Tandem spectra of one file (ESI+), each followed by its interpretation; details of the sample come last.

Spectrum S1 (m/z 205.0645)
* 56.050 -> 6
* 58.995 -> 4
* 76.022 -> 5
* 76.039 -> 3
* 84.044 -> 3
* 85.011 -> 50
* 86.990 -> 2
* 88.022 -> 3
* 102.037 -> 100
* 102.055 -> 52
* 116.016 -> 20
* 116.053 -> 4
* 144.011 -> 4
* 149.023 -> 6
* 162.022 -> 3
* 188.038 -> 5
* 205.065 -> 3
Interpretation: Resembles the [M+H]+ spectrum of Cys-gly (NC(CS)C(=O)NCC(=O)O, m/z 179.0485); the precursor differs by +C2H2. Likely C7H12N2O3S, observed as [M+H]+. The formula is firmer than the structure. RT = 345 s.
Peak assignments: 58.995 = C2H3S+; 76.022 = C2H6NS+; 76.039 = C2H6NO2+; 85.011 = C4H5S+; 86.990 = C3H3OS+; 88.022 = C3H6NS+; 102.037 = C4H8NS+; 102.055 = C4H8NO2+; 116.016 = C4H6NOS+ loss of C3H7NO2; 144.011 = C5H6NO2S+ loss of C2H7NO; 162.022 = C5H8NO3S+ loss of C2H5N; 188.038 = C7H10NO3S+ loss of NH3; 205.065 = precursor

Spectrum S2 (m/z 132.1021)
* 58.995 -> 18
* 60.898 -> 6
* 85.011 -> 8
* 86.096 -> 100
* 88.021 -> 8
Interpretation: Likely formula C6H13NO2 ([M+H]+, ion C6H14NO2+). Class: Carboxylic acids and derivatives. Estimated probability 0.98. RT = 369 s.
Peak assignments: 86.096 = C5H12N+ loss of CH2O2
Ranked candidates for C6H13NO2 [M+H]+: Isoleucine, CCC(C)C(N)C(=O)O, p=25%; Leucine, CC(C)CC(N)C(=O)O, p=4%; other, p=71%

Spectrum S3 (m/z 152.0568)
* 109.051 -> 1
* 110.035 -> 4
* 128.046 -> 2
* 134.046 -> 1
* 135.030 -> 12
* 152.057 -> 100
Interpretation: Level 2: guanine | C5H5N5O | [M+H]+ | n1c[nH]c2c(O)nc(N)nc12. (Organoheterocyclic compounds > Imidazopyrimidines). RT = 381 s.
Peak assignments: 109.051 = C4H5N4+ loss of HNCO; 110.035 = C4H4N3O+ loss of CH2N2; 134.046 = C5H4N5+ loss of H2O; 135.030 = C5H3N4O+ loss of NH3; 152.057 = precursor

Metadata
Organism or sample type: Mus musculus
Preparation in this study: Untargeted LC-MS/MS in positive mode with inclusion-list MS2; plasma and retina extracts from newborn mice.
Run details: method: positive mode LC-MS/MS; material: retina
Study: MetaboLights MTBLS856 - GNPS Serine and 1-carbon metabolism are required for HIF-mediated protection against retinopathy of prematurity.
